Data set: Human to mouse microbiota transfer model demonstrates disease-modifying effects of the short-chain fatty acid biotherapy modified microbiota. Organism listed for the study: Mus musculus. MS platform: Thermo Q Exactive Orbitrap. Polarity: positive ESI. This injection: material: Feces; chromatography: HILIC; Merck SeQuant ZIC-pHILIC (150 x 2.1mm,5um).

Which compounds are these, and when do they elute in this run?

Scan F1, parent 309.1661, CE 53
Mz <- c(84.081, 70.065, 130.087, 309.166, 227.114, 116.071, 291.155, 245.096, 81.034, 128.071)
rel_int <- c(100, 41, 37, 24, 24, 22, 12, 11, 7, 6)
ann <- c("C5H10N+", "C4H8N+", "C6H12NO2+ (C6H13NO5 lost)", "C12H25N2O7+ (precursor)", NA, "C5H10NO2+ (C7H15NO5 lost)", "C12H23N2O6+ (H2O lost)", NA, "C5H5O+", "C6H10NO2+ (C6H15NO5 lost)")
-> Likely formula C12H24N2O7 ([M+H]+, ion C12H25N2O7+). Estimated probability 0.97. RT 16.89 min.
Ranked candidates for C12H24N2O7 [M+H]+: 0.27 fructosyl-lysine, NC(CCCCNCC(=O)C(O)C(O)C(O)CO)C(=O)O; 0.07 NCCCCC(NCC1(O)OC(CO)C(O)C1O)C(=O)O; 0.05 NC(CCCCNCC1(O)OCC(O)C(O)C1O)C(=O)O; 0.05 NCCCCC(NCC(=O)C(O)C(O)C(O)CO)C(=O)O; 0.04 NCCCCC(NCC1(O)OCC(O)C(O)C1O)C(=O)O; 0.52 not listed

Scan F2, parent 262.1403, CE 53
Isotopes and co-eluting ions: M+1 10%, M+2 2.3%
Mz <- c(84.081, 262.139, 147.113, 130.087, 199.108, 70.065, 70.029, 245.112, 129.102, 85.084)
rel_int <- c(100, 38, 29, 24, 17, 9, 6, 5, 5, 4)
ann <- c("C5H10N+ (C5H10N2O5 lost)", "C10H20N3O5+ (precursor)", "C6H15N2O2+ (C4H5NO3 lost)", "C6H12NO2+ (C4H8N2O3 lost)", "C9H15N2O3+ (CH5NO2 lost)", "C4H8N+ (C6H12N2O5 lost)", "C3H4NO+ (C7H16N2O4 lost)", NA, "C6H13N2O+ (C4H7NO4 lost)", NA)
-> Likely formula C10H19N3O5 ([M+H]+, ion C10H20N3O5+). Estimated probability 0.95. RT 16.41 min.
Ranked candidates for C10H19N3O5 [M+H]+: 0.48 Aspartylysine, NCCCCC(NC(=O)CC(N)C(=O)O)C(=O)O; 0.03 Alpha-Aspartyl-lysine, NCCCCC(NC(=O)C(N)CC(=O)O)C(=O)O; 0.49 not listed

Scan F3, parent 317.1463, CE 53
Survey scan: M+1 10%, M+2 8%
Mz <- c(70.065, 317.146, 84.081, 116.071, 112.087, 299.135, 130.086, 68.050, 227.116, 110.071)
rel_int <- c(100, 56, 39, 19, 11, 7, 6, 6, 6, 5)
ann <- c("C4H8N+", "C12H21N4O6+ (precursor)", "C5H10N+", "C5H10NO2+", "C5H10N3+", "C12H19N4O5+ (H2O lost)", "C6H12NO2+ (C6H9N3O4 lost)", "C4H6N+", NA, "C5H8N3+")
-> Likely formula C12H20N4O6 ([M+H]+, ion C12H21N4O6+). Estimated probability 0.85. RT 16.36 min.
Ranked candidates for C12H20N4O6 [M+H]+: 0.30 NC(CCCN=C1N=C(CC(O)C(O)CO)C(=O)N1)C(=O)O; 0.70 not listed

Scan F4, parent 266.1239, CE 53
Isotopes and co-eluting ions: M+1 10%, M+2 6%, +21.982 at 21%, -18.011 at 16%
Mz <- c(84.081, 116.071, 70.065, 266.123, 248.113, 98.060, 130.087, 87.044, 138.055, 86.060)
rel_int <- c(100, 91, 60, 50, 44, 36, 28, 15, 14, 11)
ann <- c("C5H10N+ (C5H10O7 lost)", "C5H10NO2+ (C5H10O5 lost)", "C4H8N+ (C6H12O7 lost)", "C10H20NO7+ (precursor)", "C10H18NO6+ (H2O lost)", "C5H8NO+ (C5H12O6 lost)", "C6H12NO2+ (C4H8O5 lost)", "C4H7O2+ (C6H13NO5 lost)", "C7H8NO2+ (C3H12O5 lost)", "C4H8NO+ (C6H12O6 lost)")
-> Likely formula C10H19NO7 ([M+H]+, ion C10H20NO7+). Estimated probability 0.93. RT 16.55 min.
Ranked candidates for C10H19NO7 [M+H]+: 0.14 1-[(3-carboxypropyl)amino]-1-deoxy-fructofuranose, O=C(O)CCCNCC1(O)OC(CO)C(O)C1O; 0.06 O=CC(NCCCC(=O)O)C(O)C(O)C(O)CO (in silico); 0.06 O=C(O)CCCNCC(=O)C(O)C(O)C(O)CO; 0.74 not listed

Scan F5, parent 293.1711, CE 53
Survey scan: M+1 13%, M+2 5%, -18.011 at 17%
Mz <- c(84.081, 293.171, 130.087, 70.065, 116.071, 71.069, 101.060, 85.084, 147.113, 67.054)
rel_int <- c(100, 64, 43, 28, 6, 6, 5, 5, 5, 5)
ann <- c("C5H10N+", "C12H25N2O6+ (precursor)", "C6H12NO2+ (C6H13NO4 lost)", "C4H8N+", "C5H10NO2+ (C7H15NO4 lost)", NA, "C5H9O2+ (C7H16N2O4 lost)", NA, "C6H15N2O2+ (C6H10O4 lost)", "C5H7+")
-> Likely formula C12H24N2O6 ([M+H]+, ion C12H25N2O6+). Estimated probability 0.97. RT 17.11 min.

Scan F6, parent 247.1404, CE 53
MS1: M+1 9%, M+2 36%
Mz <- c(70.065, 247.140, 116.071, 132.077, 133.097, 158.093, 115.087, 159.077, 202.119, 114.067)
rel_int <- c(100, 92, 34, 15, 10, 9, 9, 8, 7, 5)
ann <- c("C4H8N+ (C5H11N3O4 lost)", "C9H19N4O4+ (precursor)", "C5H10NO2+ (C4H9N3O2 lost)", "C4H10N3O2+ (C5H9NO2 lost)", "C5H13N2O2+ (C4H6N2O2 lost)", "C6H12N3O2+ (C3H7NO2 lost)", "C5H11N2O+ (C4H8N2O3 lost)", NA, "C8H16N3O3+ (CH3NO lost)", NA)
-> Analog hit: Targinine | CN=C(N)NCCCC(N)C(=O)O | [M+H]+ | delta +58.0055 | +C2H2O2. That gives C9H18N4O4 ([M+H]+). The scaffold is a hypothesis. RT 16.96 min.

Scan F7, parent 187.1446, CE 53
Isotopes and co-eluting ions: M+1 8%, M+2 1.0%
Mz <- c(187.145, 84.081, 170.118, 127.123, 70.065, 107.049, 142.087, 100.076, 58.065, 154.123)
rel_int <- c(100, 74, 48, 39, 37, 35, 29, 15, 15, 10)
ann <- c("C9H19N2O2+ (precursor)", "C5H10N+ (C4H9NO2 lost)", "C9H16NO2+ (NH3 lost)", "C7H15N2+ (C2H4O2 lost)", "C4H8N+ (C5H11NO2 lost)", NA, "C7H12NO2+ (C2H7N lost)", "C5H10NO+ (C4H9NO lost)", "C3H8N+ (C6H11NO2 lost)", NA)
-> Likely formula C9H18N2O2 ([M+H]+, ion C9H19N2O2+). Estimated probability 0.89. RT 16.81 min.
Ranked candidates for C9H18N2O2 [M+H]+: 0.44 2-[1-(3-aminopropyl)pyrrolidin-2-yl]acetic acid, NCCCN1CCCC1CC(=O)O; 0.56 not listed

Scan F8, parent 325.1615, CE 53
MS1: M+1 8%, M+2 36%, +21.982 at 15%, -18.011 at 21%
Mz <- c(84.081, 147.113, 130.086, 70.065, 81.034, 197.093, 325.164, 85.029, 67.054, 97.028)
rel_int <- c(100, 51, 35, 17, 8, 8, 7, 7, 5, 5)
ann <- c("C5H10N+", "C6H15N2O2+ (C6H10O6 lost)", "C6H12NO2+ (C6H13NO6 lost)", "C4H8N+", "C5H5O+", "C9H13N2O3+ (C3H12O5 lost)", "C12H25N2O8+ (precursor)", "C4H5O2+", "C5H7+", "C5H5O2+")
-> Level 4: C12H24N2O8 | [M+H]+. RT 16.49 min.

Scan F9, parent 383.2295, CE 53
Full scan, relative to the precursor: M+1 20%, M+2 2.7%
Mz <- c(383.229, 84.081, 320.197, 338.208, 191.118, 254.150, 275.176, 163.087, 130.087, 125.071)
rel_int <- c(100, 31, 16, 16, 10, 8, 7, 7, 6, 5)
ann <- c("C18H31N4O5+ (precursor)", "C5H10N+", "C17H26N3O3+ (CH5NO2 lost)", "C17H28N3O4+ (CH3NO lost)", "C11H15N2O+ (C7H16N2O4 lost)", "C12H20N3O3+ (C6H11NO2 lost)", "C16H23N2O2+ (C2H8N2O3 lost)", "C9H11N2O+", "C6H12NO2+", "C6H9N2O+")
-> Likely formula C18H30N4O5 ([M+H]+, ion C18H31N4O5+). Estimated probability 0.86. RT 16.49 min.

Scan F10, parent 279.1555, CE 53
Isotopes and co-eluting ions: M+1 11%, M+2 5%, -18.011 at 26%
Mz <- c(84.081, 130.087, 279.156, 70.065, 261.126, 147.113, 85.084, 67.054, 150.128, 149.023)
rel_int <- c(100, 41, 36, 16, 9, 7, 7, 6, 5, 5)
ann <- c("C5H10N+ (C6H13NO6 lost)", "C6H12NO2+ (C5H11NO4 lost)", "C11H23N2O6+ (precursor)", "C4H8N+", NA, "C6H15N2O2+ (C5H8O4 lost)", NA, "C5H7+", "C10H16N+ (CH7NO6 lost)", "C8H5O3+ (C3H18N2O3 lost)")
-> Likely formula C11H22N2O6 ([M+H]+, ion C11H23N2O6+). Estimated probability 0.99. RT 17.03 min.
Ranked candidates for C11H22N2O6 [M+H]+: 0.16 NCCCCC(NC1OC(CO)C(O)C1O)C(=O)O; 0.06 NC(CCCCNCC(=O)C(O)C(O)CO)C(=O)O; 0.78 not listed

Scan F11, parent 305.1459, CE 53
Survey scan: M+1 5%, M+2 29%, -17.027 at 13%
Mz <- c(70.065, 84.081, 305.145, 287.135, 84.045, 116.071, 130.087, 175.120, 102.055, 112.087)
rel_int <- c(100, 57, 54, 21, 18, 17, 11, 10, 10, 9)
ann <- c("C4H8N+", "C5H10N+", "C11H21N4O6+ (precursor)", "C11H19N4O5+ (H2O lost)", "C4H6NO+", "C5H10NO2+ (C6H11N3O4 lost)", "C6H12NO2+ (C5H9N3O4 lost)", "C6H15N4O2+ (C5H6O4 lost)", "C4H8NO2+", "C5H10N3+ (C6H11NO6 lost)")
-> Best ion formula, uncertain: C11H21N4O6+. Estimated probability 0.59. RT 16.61 min.

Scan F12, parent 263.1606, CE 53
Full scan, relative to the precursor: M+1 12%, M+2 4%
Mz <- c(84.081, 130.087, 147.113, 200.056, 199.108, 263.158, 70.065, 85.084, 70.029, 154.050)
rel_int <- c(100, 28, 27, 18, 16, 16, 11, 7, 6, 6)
ann <- c("C5H10N+ (C6H13NO5 lost)", "C6H12NO2+ (C5H11NO3 lost)", "C6H15N2O2+ (C5H8O3 lost)", NA, "C9H15N2O3+ (C2H8O2 lost)", "C11H23N2O5+ (precursor)", "C4H8N+ (C7H15NO5 lost)", NA, "C3H4NO+ (C8H19NO4 lost)", NA)
-> Likely formula C11H22N2O5 ([M+H]+, ion C11H23N2O5+). Class: Carboxylic acids and derivatives. Estimated probability 0.91. RT 16.42 min.

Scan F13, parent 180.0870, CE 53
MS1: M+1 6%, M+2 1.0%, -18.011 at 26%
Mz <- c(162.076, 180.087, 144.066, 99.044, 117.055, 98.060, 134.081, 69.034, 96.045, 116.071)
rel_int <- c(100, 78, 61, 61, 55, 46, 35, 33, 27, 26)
ann <- c("C6H12NO4+ (H2O lost)", "C6H14NO5+ (precursor)", "C6H10NO3+ (2 H2O lost)", "C5H7O2+ (CH7NO3 lost)", "C5H9O3+ (CH5NO2 lost)", "C5H8NO+ (CH6O4 lost)", "C5H12NO3+ (CH2O2 lost)", "C4H5O+ (C2H9NO4 lost)", "C5H6NO+ (CH8O4 lost)", "C5H10NO2+ (CH2O2 + H2O lost)")
-> Likely formula C6H13NO5 ([M+H]+, ion C6H14NO5+). Estimated probability 0.96. RT 16.53 min.
Ranked candidates for C6H13NO5 [M+H]+: 0.04 2-amino-4,5-dihydroxy-4-(hydroxymethyl)pentanoic acid, NC(CC(O)(CO)CO)C(=O)O; 0.03 NC(C(=O)O)C(O)CC(O)CO (in silico); 0.03 2-amino-4,5,6-trihydroxyhexanoic acid, NC(CC(O)C(O)CO)C(=O)O (in silico); 0.90 not listed

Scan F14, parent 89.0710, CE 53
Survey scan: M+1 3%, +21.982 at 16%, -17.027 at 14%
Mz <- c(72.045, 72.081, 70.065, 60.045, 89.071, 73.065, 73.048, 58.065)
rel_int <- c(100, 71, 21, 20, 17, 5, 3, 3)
ann <- c("C3H6NO+ (NH3 lost)", NA, NA, "C2H6NO+ (CH3N lost)", "C3H9N2O+ (precursor)", NA, NA, NA)
-> Likely formula C3H8N2O ([M+H]+, ion C3H9N2O+). Estimated probability 1.00. RT 16.60 min.
Ranked candidates for C3H8N2O [M+H]+: 0.19 beta-alaninamide, NCCC(N)=O; 0.81 not listed

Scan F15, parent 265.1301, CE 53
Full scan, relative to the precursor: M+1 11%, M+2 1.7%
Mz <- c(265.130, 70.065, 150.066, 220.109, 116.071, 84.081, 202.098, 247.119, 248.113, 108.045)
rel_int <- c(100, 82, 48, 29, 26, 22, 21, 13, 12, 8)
ann <- c("C12H17N4O3+ (precursor)", "C4H8N+ (C8H9N3O3 lost)", "C7H8N3O+ (C5H9NO2 lost)", "C11H14N3O2+ (CH3NO lost)", "C5H10NO2+ (C7H7N3O lost)", "C5H10N+ (C7H7N3O3 lost)", "C11H12N3O+ (CH5NO2 lost)", "C12H15N4O2+ (H2O lost)", NA, "C6H6NO+ (C6H11N3O2 lost)")
-> Likely formula C12H16N4O3 ([M+H]+, ion C12H17N4O3+). Class: Carboxylic acids and derivatives. Estimated probability 0.99. RT 17.18 min.
Ranked candidates for C12H16N4O3 [M+H]+: 0.18 NC(CCCNc1nc2ccc(O)cc2[nH]1)C(=O)O (in silico); 0.82 not listed

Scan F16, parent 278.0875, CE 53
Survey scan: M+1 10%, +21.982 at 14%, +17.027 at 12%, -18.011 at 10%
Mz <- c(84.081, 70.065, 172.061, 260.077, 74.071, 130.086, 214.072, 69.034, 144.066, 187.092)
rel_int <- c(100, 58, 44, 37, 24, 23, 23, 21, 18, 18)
ann <- c("C5H10N+ (C5H6O8 lost)", "C4H8N+", "C7H10NO4+ (C3H6O4 lost)", "C10H14NO7+ (H2O lost)", NA, "C6H12NO2+ (C4H4O6 lost)", "C9H12NO5+ (CH2O2 + H2O lost)", "C4H5O+", "C6H10NO3+ (C4H6O5 lost)", NA)
-> Likely formula C10H15NO8 ([M+H]+, ion C10H16NO8+). Estimated probability 0.90. RT 16.54 min.
Ranked candidates for C10H15NO8 [M+H]+: 0.44 O=C(O)CCCC(NC(CC(=O)O)C(=O)O)C(=O)O; 0.56 not listed

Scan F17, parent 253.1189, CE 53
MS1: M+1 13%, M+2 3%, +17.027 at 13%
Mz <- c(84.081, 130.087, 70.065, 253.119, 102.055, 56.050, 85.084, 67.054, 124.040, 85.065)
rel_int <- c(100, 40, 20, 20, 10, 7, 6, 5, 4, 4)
ann <- c("C5H10N+ (C7H7NO4 lost)", "C6H12NO2+ (C6H5NO2 lost)", "C4H8N+ (C8H9NO4 lost)", "C12H17N2O4+ (precursor)", "C4H8NO2+ (C8H9NO2 lost)", "C3H6N+ (C9H11NO4 lost)", NA, "C5H7+ (C7H10N2O4 lost)", "C6H6NO2+ (C6H11NO2 lost)", "C5H9O+ (C7H8N2O3 lost)")
-> Ion formula C12H17N2O4+; adduct and structure open. Class: Carboxylic acids and derivatives. Estimated probability 0.97. RT 16.55 min.
Ranked candidates for C12H16N2O4 [M+H]+: 0.17 NC(CCCC[n+]1cccc(C(=O)[O-])c1)C(=O)O (in silico); 0.04 NC(CCCCNC1=CC(=O)C(=O)C=C1)C(=O)O (in silico); 0.79 not listed

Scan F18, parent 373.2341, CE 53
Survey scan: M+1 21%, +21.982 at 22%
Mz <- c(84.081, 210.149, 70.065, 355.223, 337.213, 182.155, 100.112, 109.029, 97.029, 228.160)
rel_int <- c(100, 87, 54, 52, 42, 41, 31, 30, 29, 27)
ann <- c("C5H10N+", "C12H20NO2+ (C6H13NO4 lost)", "C4H8N+", "C18H31N2O5+ (H2O lost)", "C18H29N2O4+ (2 H2O lost)", "C11H20NO+ (C7H13NO5 lost)", "C6H14N+", "C6H5O2+", "C5H5O2+", "C12H22NO3+ (C6H11NO3 lost)")
-> Likely formula C18H32N2O6 ([M+H]+, ion C18H33N2O6+). Estimated probability 0.79. RT 16.56 min.
Ranked candidates for C18H32N2O6 [M+H]+: 0.25 O=C(O)CCCCC(=O)NCCCCCCNC(=O)CCCCC(=O)O; 0.75 not listed

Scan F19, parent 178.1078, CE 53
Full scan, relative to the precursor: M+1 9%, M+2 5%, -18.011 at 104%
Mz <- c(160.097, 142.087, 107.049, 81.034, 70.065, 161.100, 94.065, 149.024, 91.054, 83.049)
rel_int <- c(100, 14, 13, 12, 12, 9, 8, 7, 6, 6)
ann <- c("C7H14NO3+ (H2O lost)", "C7H12NO2+ (2 H2O lost)", "C7H7O+ (H9NO3 lost)", "C5H5O+ (C2H11NO3 lost)", "C4H8N+ (C3H8O4 lost)", NA, "C6H8N+ (CH8O4 lost)", NA, NA, "C5H7O+ (C2H9NO3 lost)")
-> Likely formula C7H15NO4 ([M+H]+, ion C7H16NO4+). Estimated probability 0.99. RT 17.17 min.

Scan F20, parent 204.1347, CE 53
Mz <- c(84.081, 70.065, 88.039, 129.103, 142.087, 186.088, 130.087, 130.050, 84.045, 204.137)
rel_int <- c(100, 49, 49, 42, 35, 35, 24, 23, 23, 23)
ann <- c("C5H10N+ (C3H8N2O3 lost)", "C4H8N+ (C4H10N2O3 lost)", "C3H6NO2+ (C5H12N2O lost)", "C6H13N2O+ (C2H5NO2 lost)", "C7H12NO2+ (CH6N2O lost)", NA, "C6H12NO2+ (C2H6N2O lost)", "C5H8NO3+ (C3H10N2 lost)", "C4H6NO+ (C4H12N2O2 lost)", "C8H18N3O3+ (precursor)")
-> Likely formula C8H17N3O3 ([M+H]+, ion C8H18N3O3+). Class: Carboxylic acids and derivatives. Estimated probability 0.91. RT 16.47 min.
Ranked candidates for C8H17N3O3 [M+H]+: 0.44 GK dipeptide, NCCCCC(NC(=O)CN)C(=O)O; 0.56 not listed

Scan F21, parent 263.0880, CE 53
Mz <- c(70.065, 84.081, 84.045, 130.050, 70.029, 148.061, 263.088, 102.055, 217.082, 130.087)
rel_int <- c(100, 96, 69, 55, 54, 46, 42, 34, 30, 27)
ann <- c("C4H8N+ (C5H7NO7 lost)", "C5H10N+ (C4H5NO7 lost)", "C4H6NO+ (C5H9NO6 lost)", "C5H8NO3+ (C4H7NO4 lost)", "C3H4NO+ (C6H11NO6 lost)", "C5H10NO4+ (C4H5NO3 lost)", "C9H15N2O7+ (precursor)", "C4H8NO2+ (C5H7NO5 lost)", "C8H13N2O5+ (CH2O2 lost)", "C6H12NO2+ (C3H3NO5 lost)")
-> Likely formula C9H14N2O7 ([M+H]+, ion C9H15N2O7+). Estimated probability 0.92. RT 17.03 min.
Ranked candidates for C9H14N2O7 [M+H]+: 0.24 beta-Asp-Glu, NC(CC(=O)NC(CCC(=O)O)C(=O)O)C(=O)O; 0.07 Glutamylaspartate, NC(CCC(=O)NC(CC(=O)O)C(=O)O)C(=O)O; 0.05 Asp-Glu, NC(CC(=O)O)C(=O)NC(CCC(=O)O)C(=O)O; 0.03 NC(CCC(=O)O)C(=O)NC(CC(=O)O)C(=O)O; 0.61 not listed

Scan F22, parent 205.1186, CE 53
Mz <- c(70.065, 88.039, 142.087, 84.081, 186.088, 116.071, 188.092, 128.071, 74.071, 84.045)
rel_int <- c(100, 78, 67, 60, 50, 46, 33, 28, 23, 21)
ann <- c("C4H8N+ (C4H9NO4 lost)", "C3H6NO2+ (C5H11NO2 lost)", "C7H12NO2+ (CH5NO2 lost)", "C5H10N+ (C3H7NO4 lost)", NA, "C5H10NO2+ (C3H7NO2 lost)", "C8H14NO4+ (NH3 lost)", "C6H10NO2+ (C2H7NO2 lost)", NA, "C4H6NO+ (C4H11NO3 lost)")
-> Likely formula C8H16N2O4 ([M+H]+, ion C8H17N2O4+). Class: Carboxylic acids and derivatives. Estimated probability 0.93. RT 16.40 min.

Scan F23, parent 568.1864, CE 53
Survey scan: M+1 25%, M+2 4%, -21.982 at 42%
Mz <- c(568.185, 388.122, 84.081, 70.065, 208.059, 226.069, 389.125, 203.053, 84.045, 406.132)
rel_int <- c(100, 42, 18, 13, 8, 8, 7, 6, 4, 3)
ann <- c("C20H35NNaO16+ (precursor)", "C14H23NNaO10+ (C6H12O6 lost)", "C5H10N+", "C4H8N+", "C8H11NNaO4+", "C8H13NNaO5+", NA, "C6H12NaO6+", "C4H6NO+", "C14H25NNaO11+ (C6H10O5 lost)")
-> Likely formula C20H35NO16 ([M+Na]+, ion C20H35NNaO16+). Estimated probability 0.99. RT 16.93 min.

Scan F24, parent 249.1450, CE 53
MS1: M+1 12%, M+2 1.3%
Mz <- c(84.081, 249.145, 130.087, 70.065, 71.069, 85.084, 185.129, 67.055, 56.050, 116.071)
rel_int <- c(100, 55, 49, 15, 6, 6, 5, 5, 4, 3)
ann <- c("C5H10N+ (C5H11NO5 lost)", "C10H21N2O5+ (precursor)", "C6H12NO2+ (C4H9NO3 lost)", "C4H8N+ (C6H13NO5 lost)", NA, NA, "C9H17N2O2+ (CH2O2 + H2O lost)", "C5H7+ (C5H14N2O5 lost)", NA, NA)
-> Likely formula C10H20N2O5 ([M+H]+, ion C10H21N2O5+). Class: Carboxylic acids and derivatives. Estimated probability 0.97. RT 16.82 min.
Ranked candidates for C10H20N2O5 [M+H]+: 0.28 NC(CCCCNCC(=O)C(O)CO)C(=O)O; 0.04 CC(O)C(NC(CCCCN)C(=O)O)C(=O)O (in silico); 0.68 not listed
